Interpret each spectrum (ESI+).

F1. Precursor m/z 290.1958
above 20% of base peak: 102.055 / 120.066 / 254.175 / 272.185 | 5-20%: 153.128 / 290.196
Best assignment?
Ion C14H28NO5+, likely [M+H]+ of C14H27NO5; structure open. Observed at 3.4 min.
Possible structures for C14H27NO5 [M+H]+ (probability): 3-hydroxydecanoyl homoserine, CCCCCCCC(O)CC(=O)NC(CCO)C(=O)O (in silico) 12% | none of these 88%
Assigned peaks: m/z 290.196 C14H28NO5+ (precursor) | m/z 272.185 C14H26NO4+ loss of H2O | m/z 254.175 C14H24NO3+ loss of 2 H2O | m/z 153.128 C10H17O+ loss of C4H11NO4 | m/z 120.066 C4H10NO3+ loss of C10H18O2 | m/z 102.055 C4H8NO2+ loss of C10H20O3

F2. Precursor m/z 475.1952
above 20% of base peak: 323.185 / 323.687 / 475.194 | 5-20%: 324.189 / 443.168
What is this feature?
No confident match or formula. Observed at 3.7 min.

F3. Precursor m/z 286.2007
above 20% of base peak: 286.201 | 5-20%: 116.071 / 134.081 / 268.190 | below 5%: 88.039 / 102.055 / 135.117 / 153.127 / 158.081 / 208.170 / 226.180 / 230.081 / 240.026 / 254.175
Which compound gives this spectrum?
Ion formula C15H28NO4+; adduct and structure open. Likely class: Carboxylic acids and derivatives. Observed at 3.7 min.
Assigned peaks: m/z 286.201 C15H28NO4+ (precursor) | m/z 268.190 C15H26NO3+ loss of H2O | m/z 254.175 C14H24NO3+ loss of CH4O | m/z 226.180 C13H24NO2+ loss of C2H4O2 | m/z 208.170 C13H22NO+ loss of C2H6O3 | m/z 158.081 C7H12NO3+ loss of C8H16O | m/z 153.127 C10H17O+ loss of C5H11NO3 | m/z 135.117 C10H15+ loss of C5H13NO4 | m/z 134.081 C5H12NO3+ loss of C10H16O | m/z 116.071 C5H10NO2+ loss of C10H18O2 | m/z 102.055 C4H8NO2+ loss of C11H20O2 | m/z 88.039 C3H6NO2+ loss of C12H22O2

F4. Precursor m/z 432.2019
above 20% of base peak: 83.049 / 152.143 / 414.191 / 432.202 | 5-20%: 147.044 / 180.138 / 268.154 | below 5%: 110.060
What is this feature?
The ion is best explained as C23H30NO7+. Observed at 4.0 min.
Assigned peaks: m/z 432.202 C23H30NO7+ (precursor) | m/z 414.191 C23H28NO6+ loss of H2O | m/z 268.154 C14H22NO4+ loss of C9H8O3 | m/z 180.138 C11H18NO+ | m/z 152.143 C10H18N+ | m/z 147.044 C9H7O2+ | m/z 110.060 C6H8NO+ | m/z 83.049 C5H7O+

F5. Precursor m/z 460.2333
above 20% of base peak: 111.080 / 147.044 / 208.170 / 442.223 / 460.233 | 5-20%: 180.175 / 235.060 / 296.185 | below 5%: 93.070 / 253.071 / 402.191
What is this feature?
Formula C25H33NO7 ([M+H]+), rings plus double bonds: 10. No structure assigned. Observed at 4.4 min.
Assigned peaks: m/z 460.233 C25H34NO7+ (precursor) | m/z 442.223 C25H32NO6+ loss of H2O | m/z 402.191 C22H28NO6+ loss of C3H6O | m/z 296.185 C16H26NO4+ loss of C9H8O3 | m/z 253.071 C12H13O6+ | m/z 235.060 C12H11O5+ | m/z 208.170 C13H22NO+ | m/z 180.175 C12H22N+ | m/z 147.044 C9H7O2+ | m/z 111.080 C7H11O+ | m/z 93.070 C7H9+

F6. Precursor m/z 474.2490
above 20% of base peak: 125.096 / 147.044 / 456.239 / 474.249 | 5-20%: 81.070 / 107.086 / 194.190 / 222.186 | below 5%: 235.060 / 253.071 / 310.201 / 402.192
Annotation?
Ion C26H36NO7+, likely [M+H]+ of C26H35NO7; structure open. Observed at 4.8 min.
Assigned peaks: m/z 474.249 C26H36NO7+ (precursor) | m/z 456.239 C26H34NO6+ loss of H2O | m/z 402.192 C22H28NO6+ loss of C4H8O | m/z 310.201 C17H28NO4+ loss of C9H8O3 | m/z 253.071 C12H13O6+ | m/z 235.060 C12H11O5+ | m/z 222.186 C14H24NO+ | m/z 194.190 C13H24N+ | m/z 147.044 C9H7O2+ | m/z 125.096 C8H13O+ | m/z 107.086 C8H11+ | m/z 81.070 C6H9+

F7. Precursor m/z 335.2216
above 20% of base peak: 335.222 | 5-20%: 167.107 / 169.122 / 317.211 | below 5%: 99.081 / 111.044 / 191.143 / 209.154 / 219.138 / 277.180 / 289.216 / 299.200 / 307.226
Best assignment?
Ion C20H31O4+, likely [M+H]+ of C20H30O4; structure open. Observed at 5.5 min.
Assigned peaks: m/z 335.222 C20H31O4+ (precursor) | m/z 317.211 C20H29O3+ loss of H2O | m/z 307.226 C19H31O3+ loss of CO | m/z 299.200 C20H27O2+ loss of 2 H2O | m/z 289.216 C19H29O2+ loss of CH2O2 | m/z 277.180 C17H25O3+ loss of C3H6O | m/z 219.138 C14H19O2+ loss of C6H12O2 | m/z 209.154 C13H21O2+ loss of C7H10O2 | m/z 191.143 C13H19O+ loss of C7H12O3 | m/z 169.122 C10H17O2+ loss of C10H14O2 | m/z 167.107 C10H15O2+ loss of C10H16O2 | m/z 111.044 C6H7O2+ | m/z 99.081 C6H11O+

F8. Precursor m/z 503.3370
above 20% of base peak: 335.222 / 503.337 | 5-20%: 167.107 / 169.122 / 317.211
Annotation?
Ion C30H47O6+, likely [M+H]+ of C30H46O6; structure open. Observed at 5.7 min.
Assigned peaks: m/z 503.337 C30H47O6+ (precursor) | m/z 335.222 C20H31O4+ loss of C10H16O2 | m/z 317.211 C20H29O3+ loss of C10H18O3 | m/z 169.122 C10H17O2+ | m/z 167.107 C10H15O2+

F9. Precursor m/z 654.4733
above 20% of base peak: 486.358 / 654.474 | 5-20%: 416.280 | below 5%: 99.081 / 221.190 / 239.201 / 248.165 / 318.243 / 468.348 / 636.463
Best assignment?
Precursor ion composition C40H64NO6+; no structure assigned. Observed at 6.0 min.
Assigned peaks: m/z 654.474 C40H64NO6+ (precursor) | m/z 636.463 C40H62NO5+ loss of H2O | m/z 486.358 C30H48NO4+ loss of C10H16O2 | m/z 468.348 C30H46NO3+ loss of C10H18O3 | m/z 416.280 C25H38NO4+ | m/z 318.243 C20H32NO2+ | m/z 248.165 C15H22NO2+ | m/z 239.201 C15H27O2+ | m/z 221.190 C15H25O+ | m/z 99.081 C6H11O+

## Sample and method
Organism or sample type: Methylobacter tundripaludum
MS platform: Q-Exactive
Study design: Non-targeted MS/MS screening of natural products from the methanotroph Methylobacter tundripaludum. Wild type, a knockout mutant and 15N-labelled cultures were analysed, along with chromatographic fractions for structure elucidation.
Preparation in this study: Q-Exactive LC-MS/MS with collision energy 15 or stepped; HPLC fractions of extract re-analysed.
This injection: method: collision energy 15
Study: Methylobacter Natural Product Discovery
